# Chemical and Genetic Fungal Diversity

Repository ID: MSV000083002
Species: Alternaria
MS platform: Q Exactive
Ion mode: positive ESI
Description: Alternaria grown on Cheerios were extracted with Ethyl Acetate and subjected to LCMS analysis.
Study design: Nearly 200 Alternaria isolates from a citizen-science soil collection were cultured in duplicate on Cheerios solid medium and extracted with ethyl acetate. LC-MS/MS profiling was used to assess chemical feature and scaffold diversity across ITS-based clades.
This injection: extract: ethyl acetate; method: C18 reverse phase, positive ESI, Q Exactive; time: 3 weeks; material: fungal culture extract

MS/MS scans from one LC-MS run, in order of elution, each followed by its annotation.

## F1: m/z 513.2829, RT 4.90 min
146.0340 2
163.0752 1
165.0896 1
181.0857 1
198.1125 1
203.0682 1
204.0758 11 C10H13NaO3+•
205.0797 1
236.0656 1
245.1013 1
267.1769 1
268.0200 3
269.0251 1
369.2037 1
387.2140 31 C21H32NaO5+
388.2170 4
449.1057 1
450.3282 1
453.1152 1
481.2543 1
495.2707 1
513.2822 100 C28H42NaO7+ precursor
Call: Ion C28H42NaO7+, likely [M+Na]+ of C28H42O7; structure open. (p = 0.96)

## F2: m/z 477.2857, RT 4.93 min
67.0543 7 C5H7+
85.0648 17 C5H9O+
113.0598 13 C6H9O2+
133.1012 28 C10H13+
209.1325 13 C16H17+
226.1350 9
235.1487 6 C18H19+
251.1434 8 C18H19O+
253.1590 11 C18H21O+
263.1435 7
269.1539 6 C18H21O2+
271.1694 7 C18H23O2+
273.0756 6
274.0794 7
281.1537 22
299.1642 15 C19H23O3+
317.1746 100 C19H25O4+
318.1782 12
401.2311 10 C24H33O5+ (loss of C3H8O2)
441.2574 6
459.2708 29
477.2807 15 C27H41O7+ precursor
Call: Ion C27H41O7+, likely [M+H]+ of C27H40O7; structure open. (p = 0.91)

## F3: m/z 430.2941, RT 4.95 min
85.0648 10
95.0856 10 C7H11+
145.1014 9 C11H13+
161.1325 12 C12H17+
170.1176 30 C9H16NO2+
182.1177 24 C10H16NO2+
213.1637 9 C16H21+
214.1074 100 C10H16NO4+
247.1671 11
251.1796 16
253.1955 10
269.1901 40
271.2059 18
287.2011 10
340.2271 11 C22H30NO2+ (loss of C4H10O2)
358.2377 11 C22H32NO3+ (loss of C4H8O)
394.2751 19 C26H36NO2+ (loss of 2 H2O)
395.1105 9
411.2883 14
412.2853 86 C26H38NO3+ (loss of H2O)
413.2928 17
430.2975 19 C26H40NO4+ precursor
Call: Level 3: C26H39NO4 | [M+H]+ | CCC(C)c1c(O)c(C(=O)C2C3C(C)CC(C)CC3C=CC2C2(C)OC2C)c(O)n1C or isomer

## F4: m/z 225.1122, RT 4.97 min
55.0545 2
67.0544 2
81.0700 1
83.0491 1
93.0699 2
95.0492 6 C6H7O+
95.0856 2
97.0285 1
109.1012 3
111.0441 6 C6H7O2+
119.0856 4
123.0441 100 C7H7O2+
123.0800 3
124.0474 4
137.0962 4 C9H13O+ (loss of C3H4O3)
147.0805 4
153.0912 1
165.0911 25 C10H13O2+ (loss of C2H4O2)
166.0947 2
183.1017 86 C10H15O3+ (loss of C2H2O)
184.1063 16
225.1120 6 C12H17O4+ precursor
Call: Ion C12H17O4+, likely [M+H]+ of C12H16O4; structure open. (p = 0.96)

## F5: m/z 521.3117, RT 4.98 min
67.0544 32 C5H7+
85.0648 89 C5H9O+
95.0492 28 C6H7O+
109.1013 18 C8H13+
113.0597 71 C6H9O2+
159.0805 38 C11H11O+
173.0962 29 C12H13O+
191.1068 23 C12H15O2+
223.1480 30 C17H19+
253.1951 43 C19H25+
265.1588 46 C19H21O+
283.1693 99 C19H23O2+
295.2055 26 C21H27O+
301.1797 81 C19H25O3+
313.2162 51 C21H29O2+
407.2574 18 C27H35O3+
425.2687 30 C27H37O4+ (loss of C2H8O4)
445.2585 40 C26H37O6+ (loss of C3H8O2)
485.2892 19 C29H41O6+ (loss of 2 H2O)
503.3003 100 C29H43O7+ (loss of H2O)
504.3036 18
521.3140 30 C29H45O8+ precursor
Call: The ion is C29H45O8+. (p = 1.00)

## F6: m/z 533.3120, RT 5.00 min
55.0182 15 C3H3O+
67.0544 33 C5H7+
85.0648 86 C5H9O+
95.0492 40 C6H7O+
113.0597 89 C6H9O2+
121.0648 20 C8H9O+
133.1012 20 C10H13+
145.1012 24 C11H13+
147.1169 16 C11H15+
157.1011 21 C12H13+
159.1169 21 C12H15+
171.1167 18 C13H15+
251.1795 44 C19H23+
269.1902 59 C19H25O+
281.2264 63 C21H29+
299.2368 22 C21H31O+
393.2786 17 C27H37O2+
411.2891 48 C27H39O3+
457.2585 50 C27H37O6+ (loss of C3H8O2)
515.3005 100 C30H43O7+ (loss of H2O)
516.3044 16
533.3109 28 C30H45O8+ precursor
Call: Ion C30H45O8+, likely [M+H]+ of C30H44O8; structure open. (p = 0.94)

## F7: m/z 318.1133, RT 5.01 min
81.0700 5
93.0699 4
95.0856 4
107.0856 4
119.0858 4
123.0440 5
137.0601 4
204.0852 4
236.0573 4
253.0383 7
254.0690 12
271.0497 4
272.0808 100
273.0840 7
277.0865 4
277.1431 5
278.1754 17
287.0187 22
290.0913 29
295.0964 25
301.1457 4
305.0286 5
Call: Unknown.

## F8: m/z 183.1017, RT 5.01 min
55.0546 4 C4H7+
67.0544 2 C5H7+
73.0648 1 C4H9O+
81.0700 1 C6H9+
83.0492 2 C5H7O+
91.0543 1 C7H7+ (loss of C3H8O3)
93.0335 2 C6H5O+ (loss of C4H10O2)
93.0700 2 C7H9+ (loss of C3H6O3)
95.0492 2 C6H7O+ (loss of C4H8O2)
95.0856 2 C7H11+ (loss of C3H4O3)
97.0649 1 C6H9O+ (loss of C4H6O2)
109.1012 1 C8H13+ (loss of C2H2O3)
111.0441 14 C6H7O2+ (loss of C4H8O)
119.0856 3 C9H11+ (loss of CH2O2 + H2O)
123.0441 11 C7H7O2+ (loss of C3H8O)
123.0805 3 C8H11O+ (loss of C2H4O2)
125.0597 1 C7H9O2+ (loss of C3H6O)
137.0962 2 C9H13O+ (loss of CH2O2)
147.0805 2 C10H11O+ (loss of 2 H2O)
165.0911 13 C10H13O2+ (loss of H2O)
166.0953 1
183.1017 100 C10H15O3+ precursor
Call: The ion is C10H15O3+. (p = 1.00)

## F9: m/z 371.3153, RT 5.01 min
55.0546 7 C4H7+
57.0702 18 C4H9+
67.0545 3
71.0857 27 C5H11+
73.0285 3
81.0699 5
83.0491 6
83.0855 4
95.0855 5
97.1013 4
101.0598 49 C5H9O2+
107.0856 4
109.1015 6
111.0442 44 C6H7O2+
129.0547 81 C6H9O3+
146.0966 4
147.0653 100 C6H11O4+
148.0688 3
210.1125 4
212.1482 4
287.1959 3
331.1526 4
Call: Formula C22H42O4, ion [M+H]+. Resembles Di(2-ethylhexyl) adipate (CCCCC(CC)COC(=O)CCCCC(=O)OCC(CC)CCCC) but not peak for peak; possibly an isomer.

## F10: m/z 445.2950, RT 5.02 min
85.0648 16 C5H9O+
99.0441 6 C5H7O2+
113.0597 13 C6H9O2+
115.0754 4 C6H11O2+
143.0856 14 C11H11+
171.1168 7 C13H15+
185.1326 4 C14H17+
191.1068 9 C12H15O2+
225.1638 7 C17H21+
247.1695 4 C16H23O2+
249.1639 7
267.1744 19 C19H23O+
285.1849 100 C19H25O2+
286.1887 14
303.1953 10 C19H27O3+
315.2322 4 C21H31O2+
369.2423 7 C24H33O3+ (loss of C3H8O2)
391.2631 5 C27H35O2+ (loss of 3 H2O)
409.2736 10 C27H37O3+ (loss of 2 H2O)
427.2842 27 C27H39O4+ (loss of H2O)
428.2876 6
445.2948 11 C27H41O5+ precursor
Call: The ion is C27H41O5+. (p = 1.00)

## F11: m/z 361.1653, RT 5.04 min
81.0700 2
93.0700 2
97.0649 2
109.1012 2
121.0648 3
123.0441 33 C7H7O2+
133.0650 13 C9H9O+
135.0806 6 C9H11O+
137.0599 2
161.0598 100 C10H9O2+
162.0632 6
163.0753 7 C10H11O2+
164.0789 3
165.0911 12 C10H13O2+
177.0548 3
183.1019 8 C10H15O3+
195.1017 4
203.0705 2
301.1436 4 C18H21O4+ (loss of C2H4O2)
315.1595 5 C19H23O4+ (loss of CH2O2)
343.1540 4 C20H23O5+ (loss of H2O)
361.1642 42 C20H25O6+ precursor
Call: Ion C20H25O6+, likely [M+H]+ of C20H24O6; structure open. (p = 0.85)

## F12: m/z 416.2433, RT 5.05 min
58.0655 23 C3H8N+
84.0445 40 C4H6NO+
102.0551 30 C4H8NO2+
105.0700 24 C8H9+
135.0441 19 C8H7O2+
152.0343 57 C7H6NO3+
159.1169 26 C12H15+
161.1326 21 C12H17+
166.0863 28 C9H12NO2+
170.0450 35 C7H8NO4+
173.1326 45 C13H17+
188.0555 100 C7H10NO5+
201.1639 28 C15H21+
210.1126 62 C11H16NO3+
213.1640 27 C16H21+
227.1795 26 C17H23+
229.1952 36 C17H25+
336.1953 20 C22H26NO2+ (loss of C2H8O3)
370.2376 57 C23H32NO3+ (loss of CH2O2)
380.2213 35 C24H30NO3+ (loss of 2 H2O)
398.2293 50
416.2449 55 C24H34NO5+ precursor
Call: Ion C24H34NO5+, likely [M+H]+ of C24H33NO5; structure open. (p = 0.99)
